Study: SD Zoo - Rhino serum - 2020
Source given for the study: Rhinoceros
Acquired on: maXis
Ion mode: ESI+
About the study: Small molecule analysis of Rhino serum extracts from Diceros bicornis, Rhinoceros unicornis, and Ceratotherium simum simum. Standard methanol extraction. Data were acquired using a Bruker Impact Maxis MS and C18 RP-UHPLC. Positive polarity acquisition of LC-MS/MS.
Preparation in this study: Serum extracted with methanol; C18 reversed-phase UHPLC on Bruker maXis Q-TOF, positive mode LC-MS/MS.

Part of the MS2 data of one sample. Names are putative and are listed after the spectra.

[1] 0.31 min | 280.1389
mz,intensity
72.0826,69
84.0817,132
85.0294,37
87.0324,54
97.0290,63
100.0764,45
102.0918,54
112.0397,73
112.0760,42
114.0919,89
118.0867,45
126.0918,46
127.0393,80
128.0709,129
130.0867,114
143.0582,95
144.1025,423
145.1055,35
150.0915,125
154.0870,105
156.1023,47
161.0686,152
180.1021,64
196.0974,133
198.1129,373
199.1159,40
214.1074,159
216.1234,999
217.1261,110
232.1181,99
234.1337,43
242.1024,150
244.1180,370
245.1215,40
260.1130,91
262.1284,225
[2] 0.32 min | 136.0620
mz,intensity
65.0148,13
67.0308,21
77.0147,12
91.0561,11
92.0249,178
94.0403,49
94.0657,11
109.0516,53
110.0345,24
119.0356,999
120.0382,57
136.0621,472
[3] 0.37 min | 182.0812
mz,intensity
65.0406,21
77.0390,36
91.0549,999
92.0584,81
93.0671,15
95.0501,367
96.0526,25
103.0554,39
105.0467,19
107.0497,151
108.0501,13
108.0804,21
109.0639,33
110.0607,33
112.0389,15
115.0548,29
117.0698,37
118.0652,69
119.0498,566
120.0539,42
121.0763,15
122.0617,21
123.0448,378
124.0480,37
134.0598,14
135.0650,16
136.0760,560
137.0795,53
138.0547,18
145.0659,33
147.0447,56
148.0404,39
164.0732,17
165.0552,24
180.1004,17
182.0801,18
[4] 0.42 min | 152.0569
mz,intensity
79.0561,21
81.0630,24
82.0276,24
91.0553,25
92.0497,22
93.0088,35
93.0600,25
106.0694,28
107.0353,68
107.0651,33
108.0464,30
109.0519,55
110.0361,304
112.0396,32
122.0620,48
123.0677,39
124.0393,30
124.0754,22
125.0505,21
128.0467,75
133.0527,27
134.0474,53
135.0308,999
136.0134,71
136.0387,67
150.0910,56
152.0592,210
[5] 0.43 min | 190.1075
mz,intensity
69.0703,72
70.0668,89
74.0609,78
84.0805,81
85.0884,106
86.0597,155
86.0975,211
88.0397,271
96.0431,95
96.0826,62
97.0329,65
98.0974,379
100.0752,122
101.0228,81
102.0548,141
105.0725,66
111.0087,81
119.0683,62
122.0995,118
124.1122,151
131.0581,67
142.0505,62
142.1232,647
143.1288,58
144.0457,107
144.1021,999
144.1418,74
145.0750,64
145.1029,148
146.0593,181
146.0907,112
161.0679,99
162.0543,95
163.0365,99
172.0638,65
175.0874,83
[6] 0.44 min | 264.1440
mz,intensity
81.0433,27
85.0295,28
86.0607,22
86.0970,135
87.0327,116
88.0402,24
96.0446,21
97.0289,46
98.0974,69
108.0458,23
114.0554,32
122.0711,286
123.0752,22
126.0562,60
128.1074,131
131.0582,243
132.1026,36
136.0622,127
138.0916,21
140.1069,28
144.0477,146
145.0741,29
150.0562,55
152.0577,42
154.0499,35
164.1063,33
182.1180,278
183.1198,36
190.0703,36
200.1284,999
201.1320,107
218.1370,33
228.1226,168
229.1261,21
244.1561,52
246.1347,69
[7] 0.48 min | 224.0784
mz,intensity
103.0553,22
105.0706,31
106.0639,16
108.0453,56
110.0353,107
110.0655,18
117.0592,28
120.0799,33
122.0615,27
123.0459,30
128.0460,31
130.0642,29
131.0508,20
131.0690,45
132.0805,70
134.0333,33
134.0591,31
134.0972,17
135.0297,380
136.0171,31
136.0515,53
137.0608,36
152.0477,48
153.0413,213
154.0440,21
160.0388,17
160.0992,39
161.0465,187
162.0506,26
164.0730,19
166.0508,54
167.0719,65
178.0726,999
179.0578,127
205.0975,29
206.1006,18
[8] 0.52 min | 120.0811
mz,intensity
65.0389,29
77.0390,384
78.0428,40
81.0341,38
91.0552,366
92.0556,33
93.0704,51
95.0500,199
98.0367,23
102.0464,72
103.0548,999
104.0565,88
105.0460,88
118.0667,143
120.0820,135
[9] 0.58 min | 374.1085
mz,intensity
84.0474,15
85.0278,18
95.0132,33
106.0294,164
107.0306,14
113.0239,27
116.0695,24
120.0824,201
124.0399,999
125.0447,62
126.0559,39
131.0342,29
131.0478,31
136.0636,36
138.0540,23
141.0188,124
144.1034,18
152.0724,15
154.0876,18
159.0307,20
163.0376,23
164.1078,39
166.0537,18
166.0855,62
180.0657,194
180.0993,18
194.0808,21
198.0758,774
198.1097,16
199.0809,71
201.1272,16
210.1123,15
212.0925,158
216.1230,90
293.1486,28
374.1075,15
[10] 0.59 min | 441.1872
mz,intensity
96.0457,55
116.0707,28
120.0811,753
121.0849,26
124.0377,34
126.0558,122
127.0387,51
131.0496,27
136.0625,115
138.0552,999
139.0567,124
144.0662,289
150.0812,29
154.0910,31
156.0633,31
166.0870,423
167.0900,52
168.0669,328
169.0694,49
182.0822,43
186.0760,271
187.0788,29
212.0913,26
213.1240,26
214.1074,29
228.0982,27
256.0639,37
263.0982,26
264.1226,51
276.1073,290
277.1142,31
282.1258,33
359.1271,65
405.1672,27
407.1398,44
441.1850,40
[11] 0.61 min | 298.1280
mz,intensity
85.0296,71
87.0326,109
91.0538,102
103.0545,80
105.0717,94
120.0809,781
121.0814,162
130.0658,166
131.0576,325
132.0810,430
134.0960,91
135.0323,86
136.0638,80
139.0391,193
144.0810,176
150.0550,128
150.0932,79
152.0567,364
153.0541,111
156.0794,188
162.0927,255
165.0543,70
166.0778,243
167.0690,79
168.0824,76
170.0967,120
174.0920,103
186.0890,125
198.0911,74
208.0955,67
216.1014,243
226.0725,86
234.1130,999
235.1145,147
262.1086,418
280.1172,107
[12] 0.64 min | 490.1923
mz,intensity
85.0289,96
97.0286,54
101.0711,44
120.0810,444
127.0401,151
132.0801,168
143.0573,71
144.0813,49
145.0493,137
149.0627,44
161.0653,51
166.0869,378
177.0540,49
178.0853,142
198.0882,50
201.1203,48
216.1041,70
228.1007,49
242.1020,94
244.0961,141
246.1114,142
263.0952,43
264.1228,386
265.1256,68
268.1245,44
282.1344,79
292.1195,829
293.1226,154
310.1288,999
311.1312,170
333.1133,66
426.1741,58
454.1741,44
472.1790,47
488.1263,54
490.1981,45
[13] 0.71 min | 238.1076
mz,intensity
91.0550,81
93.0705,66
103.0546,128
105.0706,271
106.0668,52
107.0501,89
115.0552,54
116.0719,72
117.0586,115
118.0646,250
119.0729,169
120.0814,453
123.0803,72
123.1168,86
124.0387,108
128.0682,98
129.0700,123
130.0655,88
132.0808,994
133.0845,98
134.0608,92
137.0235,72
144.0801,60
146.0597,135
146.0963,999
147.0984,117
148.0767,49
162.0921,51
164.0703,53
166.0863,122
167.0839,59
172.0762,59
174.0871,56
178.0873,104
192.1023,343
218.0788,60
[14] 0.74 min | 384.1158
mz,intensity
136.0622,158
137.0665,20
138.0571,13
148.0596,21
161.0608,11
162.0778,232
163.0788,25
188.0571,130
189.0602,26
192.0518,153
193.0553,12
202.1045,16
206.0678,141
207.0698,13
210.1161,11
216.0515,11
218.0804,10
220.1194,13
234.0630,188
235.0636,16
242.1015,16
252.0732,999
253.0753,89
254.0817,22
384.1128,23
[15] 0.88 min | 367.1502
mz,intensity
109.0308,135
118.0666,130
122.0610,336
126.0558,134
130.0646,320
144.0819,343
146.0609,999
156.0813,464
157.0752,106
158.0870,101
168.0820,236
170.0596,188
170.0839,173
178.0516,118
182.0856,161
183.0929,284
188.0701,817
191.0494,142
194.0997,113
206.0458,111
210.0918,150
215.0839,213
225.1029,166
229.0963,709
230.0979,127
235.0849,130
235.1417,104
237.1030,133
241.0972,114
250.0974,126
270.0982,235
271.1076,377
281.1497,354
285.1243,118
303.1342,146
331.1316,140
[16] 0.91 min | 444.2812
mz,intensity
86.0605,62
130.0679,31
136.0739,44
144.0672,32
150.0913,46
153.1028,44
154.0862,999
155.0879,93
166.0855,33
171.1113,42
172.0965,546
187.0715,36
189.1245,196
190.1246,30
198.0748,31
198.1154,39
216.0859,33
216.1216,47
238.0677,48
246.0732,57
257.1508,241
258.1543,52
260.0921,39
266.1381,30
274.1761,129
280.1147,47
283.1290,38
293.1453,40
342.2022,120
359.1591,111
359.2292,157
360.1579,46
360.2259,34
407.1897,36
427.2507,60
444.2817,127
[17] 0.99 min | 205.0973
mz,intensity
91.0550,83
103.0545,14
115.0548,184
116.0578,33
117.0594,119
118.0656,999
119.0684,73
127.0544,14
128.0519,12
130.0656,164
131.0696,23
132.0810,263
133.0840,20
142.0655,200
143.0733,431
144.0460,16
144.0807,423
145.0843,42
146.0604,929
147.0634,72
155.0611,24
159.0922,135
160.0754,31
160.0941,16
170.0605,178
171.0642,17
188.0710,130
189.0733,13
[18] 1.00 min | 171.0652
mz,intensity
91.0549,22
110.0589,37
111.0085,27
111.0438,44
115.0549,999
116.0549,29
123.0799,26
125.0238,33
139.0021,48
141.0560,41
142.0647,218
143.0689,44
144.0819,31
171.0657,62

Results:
1 (280.1389): Ion C11H22NO7+, likely [M+H]+ of C11H21NO7; structure open. Class: Carboxylic acids and derivatives. (p = 0.97).
Chance of each structure for C11H21NO7 [M+H]+: CC(C)C(NCC(=O)C(O)C(O)C(O)CO)C(=O)O (22%) | N-(1-Deoxy-1-fructosyl)valine, CC(C)C(NCC1(O)OC(CO)C(O)C1O)C(=O)O (20%) | N-(1-deoxy-fructopyranos-1-yl)-valine betaine, CC(C)C(NCC1(O)OCC(O)C(O)C1O)C(=O)O (19%) | CC(C)C(NC(C=O)C(O)C(O)C(O)CO)C(=O)O (8%) | not listed (31%)
Peak formulas, by exact mass: m/z 84.0817 C5H10N+ loss of C6H12O7 | m/z 97.0290 C5H5O2+ loss of C6H17NO5 | m/z 100.0764 C5H10NO+ loss of C6H12O6 | m/z 102.0918 C5H12NO+ loss of C6H10O6 | m/z 112.0397 C5H6NO2+ loss of C6H16O5 | m/z 112.0760 C6H10NO+ loss of C5H12O6 | m/z 114.0919 C6H12NO+ loss of C5H10O6 | m/z 118.0867 C5H12NO2+ loss of C6H10O5 | m/z 126.0918 C7H12NO+ loss of C4H10O6 | m/z 127.0393 C6H7O3+ loss of C5H15NO4 | m/z 128.0709 C6H10NO2+ loss of C5H12O5 | m/z 130.0867 C6H12NO2+ loss of C5H10O5 | m/z 144.1025 C7H14NO2+ loss of C4H8O5 | m/z 150.0915 C9H12NO+ loss of C2H10O6 | m/z 154.0870 C8H12NO2+ loss of C3H10O5 | m/z 156.1023 C8H14NO2+ loss of C3H8O5 | m/z 180.1021 C10H14NO2+ loss of CH8O5 | m/z 196.0974 C10H14NO3+ loss of CH8O4 | m/z 198.1129 C10H16NO3+ loss of CH6O4 | m/z 214.1074 C10H16NO4+ loss of CH6O3 | m/z 216.1234 C10H18NO4+ loss of CH2O2 + H2O | m/z 232.1181 C10H18NO5+ loss of CH4O2 | m/z 234.1337 C10H20NO5+ loss of CH2O2 | m/z 244.1180 C11H18NO5+ loss of 2 H2O
2 (136.0620): Neutral formula C5H5N5 ([M+H]+); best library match Adenine, SMILES c1nc2c(N)ncnc2[nH]1. Compound class: Imidazopyrimidines.
Peak formulas, by exact mass: m/z 92.0249 C4H2N3+ loss of CH4N2 | m/z 94.0403 C4H4N3+ loss of CH2N2 | m/z 109.0516 C4H5N4+ loss of HCN | m/z 119.0356 C5H3N4+ loss of NH3 | m/z 136.0621 C5H6N5+ precursor
3 (182.0812): Level 2: Tyrosine | C9H11NO3 | [M+H]+ | NC(Cc1ccc(O)cc1)C(=O)O. Belongs to Organic acids and derivatives / Carboxylic acids and derivatives.
Peak formulas, by exact mass: m/z 77.0390 C6H5+ phenyl | m/z 91.0549 C7H7+ benzyl/tropylium | m/z 95.0501 C6H7O+ loss of C3H5NO2 | m/z 103.0554 C8H7+ loss of CH5NO3 | m/z 107.0497 C7H7O+ hydroxybenzyl | m/z 118.0652 C8H8N+ loss of CH2O2 + H2O | m/z 119.0498 C8H7O+ loss of CH5NO2 | m/z 123.0448 C7H7O2+ loss of C2H5NO | m/z 136.0760 C8H10NO+ tyrosine immonium | m/z 147.0447 C9H7O2+ loss of H2O + NH3 | m/z 165.0552 C9H9O3+ loss of NH3 | m/z 182.0801 C9H12NO3+ precursor
4 (152.0569): The ion is C5H6N5O+. Class: Imidazopyrimidines.
Peak formulas, by exact mass: m/z 107.0353 C4H3N4+ loss of CH3NO | m/z 109.0519 C4H5N4+ loss of HNCO | m/z 110.0361 C4H4N3O+ loss of CH2N2 | m/z 134.0474 C5H4N5+ loss of H2O | m/z 135.0308 C5H3N4O+ loss of NH3
5 (190.1075): The ion is C8H16NO4+. Class: Carboxylic acids and derivatives.
Peak formulas, by exact mass: m/z 69.0703 C5H9+ loss of C3H7NO4 | m/z 74.0609 C3H8NO+ loss of C5H8O3 | m/z 84.0805 C5H10N+ loss of C3H6O4 | m/z 86.0597 C4H8NO+ loss of C4H8O3 | m/z 86.0975 C5H12N+ loss of C3H4O4 | m/z 88.0397 C3H6NO2+ loss of C5H10O2 | m/z 98.0974 C6H12N+ loss of C2H4O4 | m/z 100.0752 C5H10NO+ loss of C3H6O3 | m/z 101.0228 C4H5O3+ loss of C4H11NO | m/z 102.0548 C4H8NO2+ loss of C4H8O2 | m/z 142.0505 C6H8NO3+ loss of C2H8O | m/z 144.1021 C7H14NO2+ loss of CH2O2
6 (264.1440): Ion C11H22NO6+, likely [M+H]+ of C11H21NO6; structure open. Class: Carboxylic acids and derivatives. (p = 0.96).
Chance of each structure for C11H21NO6 [M+H]+: CC(C)CC(NCC(=O)C(O)C(O)CO)C(=O)O (19%) | CC(C)CC(NCC1(O)OCC(O)C1O)C(=O)O (in silico) (16%) | not listed (65%)
Peak formulas, by exact mass: m/z 86.0970 C5H12N+ loss of C6H10O6 | m/z 97.0289 C5H5O2+ loss of C6H17NO4 | m/z 98.0974 C6H12N+ loss of C5H10O6 | m/z 126.0562 C6H8NO2+ loss of C5H14O4 | m/z 128.1074 C7H14NO+ loss of C4H8O5 | m/z 150.0562 C8H8NO2+ loss of C3H14O4 | m/z 182.1180 C10H16NO2+ loss of CH6O4 | m/z 200.1284 C10H18NO3+ loss of CH2O2 + H2O | m/z 246.1347 C11H20NO5+ loss of H2O
7 (224.0784): Ion C8H10N5O3+, likely [M+H]+ of C8H9N5O3; structure open. Class: Carboxylic acids and derivatives. (p = 0.97).
Chance of each structure for C8H9N5O3 [M+H]+: 2-[(6-oxo-1,7-dihydropurin-2-yl)amino]propanoic acid, CC(Nc1nc2nc[nH]c2c(=O)[nH]1)C(=O)O (47%) | N2-Carboxyethyl-guanine, O=C(O)CCNc1nc2nc[nH]c2c(=O)[nH]1 (8%) | not listed (45%)
Peak formulas, by exact mass: m/z 108.0453 C6H6NO+ loss of C2H4N4O2 | m/z 110.0353 C4H4N3O+ loss of C4H6N2O2 | m/z 136.0515 C6H6N3O+ loss of C2H4N2O2 | m/z 153.0413 C5H5N4O2+ loss of C3H5NO | m/z 161.0465 C7H5N4O+ loss of CH5NO2 | m/z 178.0726 C7H8N5O+ loss of CH2O2 | m/z 179.0578 C7H7N4O2+ loss of CH3NO
8 (120.0811): The ion is C8H10N+. (p = 1.00).
Peak formulas, by exact mass: m/z 77.0390 C6H5+ loss of C2H5N | m/z 91.0552 C7H7+ loss of CH3N | m/z 93.0704 C7H9+ loss of HCN | m/z 103.0548 C8H7+ loss of NH3 | m/z 120.0820 C8H10N+ precursor
9 (374.1085): Ion C15H20NO10+, likely [M+H]+ of C15H19NO10; structure open. Class: Organooxygen compounds.
Chance of each structure for C15H19NO10 [M+H]+: O=C(OCC(O)COC1OC(C(=O)O)C(O)C(O)C1O)c1cccnc1 (in silico) (15%) | O=C(OCC(CO)OC1OC(C(=O)O)C(O)C(O)C1O)c1cccnc1 (in silico) (6%) | not listed (79%)
Peak formulas, by exact mass: m/z 106.0294 C6H4NO+ | m/z 124.0399 C6H6NO2+ | m/z 141.0188 C6H5O4+ | m/z 180.0657 C9H10NO3+ loss of C6H10O7 | m/z 212.0925 C10H14NO4+ loss of C5H6O6 | m/z 374.1075 C15H20NO10+ precursor
10 (441.1872): Ion C20H29N2O9+, likely [M+H]+ of C20H28N2O9; structure open.
Peak formulas, by exact mass: m/z 96.0457 C5H6NO+ | m/z 120.0811 C8H10N+ | m/z 126.0558 C6H8NO2+ | m/z 127.0387 C6H7O3+ | m/z 138.0552 C7H8NO2+ | m/z 144.0662 C6H10NO3+ | m/z 166.0870 C9H12NO2+ | m/z 168.0669 C8H10NO3+ | m/z 182.0822 C9H12NO3+ | m/z 186.0760 C8H12NO4+ | m/z 441.1850 C20H29N2O9+ precursor
11 (298.1280): Ion C14H20NO6+, likely [M+H]+ of C14H19NO6; structure open. Class: Carboxylic acids and derivatives. (p = 0.95).
Chance of each structure for C14H19NO6 [M+H]+: O=C(O)C(Cc1ccccc1)NCC1(O)OCC(O)C1O (28%) | O=CC(NC(Cc1ccccc1)C(=O)O)C(O)C(O)CO (in silico) (5%) | O=C(O)C(Cc1ccccc1)N=CC(O)C(O)C(O)CO (in silico) (3%) | not listed (64%)
Peak formulas, by exact mass: m/z 85.0296 C4H5O2+ | m/z 91.0538 C7H7+ | m/z 103.0545 C8H7+ loss of C6H13NO6 | m/z 120.0809 C8H10N+ loss of C6H10O6 | m/z 130.0658 C9H8N+ loss of C5H12O6 | m/z 132.0810 C9H10N+ loss of C5H10O6 | m/z 134.0960 C9H12N+ loss of C5H8O6 | m/z 139.0391 C7H7O3+ loss of C7H13NO3 | m/z 144.0810 C10H10N+ loss of C4H10O6 | m/z 150.0550 C8H8NO2+ loss of C6H12O4 | m/z 152.0567 C4H10NO5+ loss of C10H10O | m/z 162.0927 C10H12NO+ loss of C4H8O5 | m/z 165.0543 C9H9O3+ loss of C5H11NO3 | m/z 166.0778 C13H10+• | m/z 170.0967 C12H12N+ loss of C2H8O6 | m/z 174.0920 C11H12NO+ loss of C3H8O5 | m/z 226.0725 C10H12NO5+ loss of C4H8O | m/z 234.1130 C13H16NO3+ loss of CH2O2 + H2O | m/z 262.1086 C14H16NO4+ loss of 2 H2O
12 (490.1923): Ion C21H32NO12+, likely [M+H]+ of C21H31NO12; structure open. Class: Carboxylic acids and derivatives. (p = 0.97).
Chance of each structure for C21H31NO12 [M+H]+: O=C(O)C(Cc1ccccc1)NCC1(O)OCC(O)C(OC2OC(CO)C(O)C(O)C2O)C1O (24%) | O=C(O)C(Cc1ccccc1)NCC1(O)OC(CO)C(OC2OC(CO)C(O)C(O)C2O)C1O (in silico) (6%) | not listed (70%)
Peak formulas, by exact mass: m/z 85.0289 C4H5O2+ | m/z 97.0286 C5H5O2+ | m/z 120.0810 C8H10N+ | m/z 127.0401 C6H7O3+ | m/z 144.0813 C10H10N+ | m/z 145.0493 C6H9O4+ | m/z 166.0869 C9H12NO2+ | m/z 244.0961 C11H16O6+• | m/z 282.1344 C14H20NO5+ | m/z 292.1195 C15H18NO5+ loss of C6H14O7 | m/z 310.1288 C15H20NO6+ loss of C6H12O6 | m/z 454.1741 C21H28NO10+ loss of 2 H2O | m/z 490.1981 C21H32NO12+ precursor
13 (238.1076): Ion C12H16NO4+, likely [M+H]+ of C12H15NO4; structure open.
Chance of each structure for C12H15NO4 [M+H]+: 1-carboxyethylphenylalanine, CC(NC(Cc1ccccc1)C(=O)O)C(=O)O (6%) | N-lactoyl-phenylalanine, CC(O)C(=O)NC(Cc1ccccc1)C(=O)O (5%) | not listed (89%)
Peak formulas, by exact mass: m/z 91.0550 C7H7+ loss of C5H9NO4 | m/z 93.0705 C7H9+ loss of C5H7NO4 | m/z 103.0546 C8H7+ loss of C4H9NO4 | m/z 105.0706 C8H9+ loss of C4H7NO4 | m/z 107.0501 C7H7O+ loss of C5H9NO3 | m/z 115.0552 C9H7+ loss of C3H9NO4 | m/z 116.0719 C5H10NO2+ loss of C7H6O2 | m/z 117.0586 C8H7N+• | m/z 119.0729 C8H9N+• | m/z 120.0814 C8H10N+ loss of C4H6O4 | m/z 123.0803 C8H11O+ loss of C4H5NO3 | m/z 123.1168 C9H15+ loss of C3HNO4 | m/z 129.0700 C10H9+ loss of C2H7NO4 | m/z 130.0655 C9H8N+ loss of C3H8O4 | m/z 132.0808 C9H10N+ loss of C3H6O4 | m/z 134.0608 C8H8NO+ loss of C4H8O3 | m/z 137.0235 C7H5O3+ loss of C5H11NO | m/z 146.0597 C9H8NO+ loss of C3H8O3 | m/z 146.0963 C10H12N+ loss of C2H4O4 | m/z 148.0767 C9H10NO+ loss of C3H6O3 | m/z 162.0921 C10H12NO+ loss of C2H4O3 | m/z 164.0703 C9H10NO2+ loss of C3H6O2 | m/z 166.0863 C9H12NO2+ loss of C3H4O2 | m/z 172.0762 C11H10NO+ loss of CH6O3 | m/z 178.0873 C10H12NO2+ loss of C2H4O2 | m/z 192.1023 C11H14NO2+ loss of CH2O2
14 (384.1158): Neutral formula C14H17N5O8 ([M+H]+); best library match S-N6-succinyladenosine, SMILES O=C(O)CC(Nc1ncnc2c1ncn2C1OC(CO)C(O)C1O)C(=O)O. Belongs to Nucleosides, nucleotides, and analogues / Purine nucleosides.
Peak formulas, by exact mass: m/z 136.0622 C5H6N5+ protonated adenine | m/z 162.0778 C7H8N5+ | m/z 206.0678 C8H8N5O2+ loss of C6H10O6 | m/z 234.0630 C9H8N5O3+ loss of C5H10O5 | m/z 252.0732 C9H10N5O4+ loss of C5H8O4 | m/z 384.1128 C14H18N5O8+ precursor
15 (367.1502): Ion C17H23N2O7+, likely [M+H]+ of C17H22N2O7; structure open.
Chance of each structure for C17H22N2O7 [M+H]+: 1-beta-D-Glucopyranosyl-L-tryptophan, NC(Cc1cn(C2OC(CO)C(O)C(O)C2O)c2ccccc12)C(=O)O (18%) | O=CC(NC(Cc1c[nH]c2ccccc12)C(=O)O)C(O)C(O)C(O)CO (in silico) (4%) | not listed (78%)
Peak formulas, by exact mass: m/z 118.0666 C8H8N+ | m/z 122.0610 C7H8NO+ | m/z 126.0558 C6H8NO2+ | m/z 144.0819 C10H10N+ | m/z 146.0609 C9H8NO+ | m/z 156.0813 C11H10N+ | m/z 168.0820 C12H10N+ loss of C5H13NO7 | m/z 170.0839 C11H10N2+• | m/z 178.0516 C9H8NO3+ loss of C8H15NO4 | m/z 183.0929 C12H11N2+ loss of C5H12O7 | m/z 206.0458 C10H8NO4+ loss of C7H15NO3 | m/z 210.0918 C14H12NO+ loss of C3H11NO6 | m/z 225.1029 C14H13N2O+ loss of C3H10O6 | m/z 229.0963 C10H15NO5+• | m/z 235.0849 C12H13NO4+• | m/z 237.1030 C15H13N2O+ loss of C2H10O6 | m/z 241.0972 C14H13N2O2+ loss of C3H10O5 | m/z 270.0982 C12H16NO6+ loss of C5H7NO | m/z 281.1497 C14H21N2O4+ loss of C3H2O3 | m/z 285.1243 C16H17N2O3+ loss of CH6O4 | m/z 303.1342 C16H19N2O4+ loss of CH2O2 + H2O | m/z 331.1316 C17H19N2O5+ loss of 2 H2O
16 (444.2812): Not annotated.
17 (205.0973): C11H12N2O2, seen as [M+H]+. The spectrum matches Tryptophan, NC(Cc1c[nH]c2ccccc12)C(=O)O (MSI level 2). (Organoheterocyclic compounds > Indoles and derivatives).
Peak formulas, by exact mass: m/z 91.0550 C7H7+ loss of C4H6N2O2 | m/z 115.0548 C9H7+ loss of C2H6N2O2 | m/z 118.0656 C8H8N+ loss of C3H5NO2 | m/z 127.0544 C10H7+ loss of CH6N2O2 | m/z 130.0656 C9H8N+ indolylmethyl (quinolinium) | m/z 132.0810 C9H10N+ loss of C2H3NO2 | m/z 142.0655 C10H8N+ loss of CH5NO2 | m/z 143.0733 C10H9N+• | m/z 144.0807 C10H10N+ loss of CH3NO2 | m/z 146.0604 C9H8NO+ loss of C2H5NO | m/z 159.0922 C10H11N2+ tryptophan immonium | m/z 170.0605 C11H8NO+ loss of H2O + NH3 | m/z 188.0710 C11H10NO2+ loss of NH3
18 (171.0652): Unassigned.
